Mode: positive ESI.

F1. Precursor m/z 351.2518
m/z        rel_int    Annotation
123.0439   100        C7H7O2+
333.2428   56         C21H33O3+
351.2527   55         C21H35O4+ (precursor)
93.0699    35         C7H9+
81.0697    31         C6H9+
67.0542    30         C5H7+
95.0854    24         C7H11+
71.0854    21         C5H11+
107.0853   21         C8H11+
55.0543    21         C4H7+
79.0539    21         C6H7+
277.2169   19         C18H29O2+
135.1165   18         C10H15+
69.0697    17         C5H9+
119.0850   15         C9H11+
105.0700   15         C8H9+
91.0541    15         C7H7+
147.1165   15         C11H15+
57.0337    14         C3H5O+
83.0853    13         C6H11+
259.2054   12         C18H27O+
83.0490    11         C5H7O+
-> The ion is C21H35O4+. Confidence 0.99. Retention time: 411 s.

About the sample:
Species: Mus musculus
Acquired on: Q Exactive
Preparation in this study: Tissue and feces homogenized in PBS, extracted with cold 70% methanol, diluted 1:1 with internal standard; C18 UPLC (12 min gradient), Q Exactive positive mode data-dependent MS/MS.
Extract: 70% methanol
Material: feces
Title: BAAT knockout mouse metabolome
Accession: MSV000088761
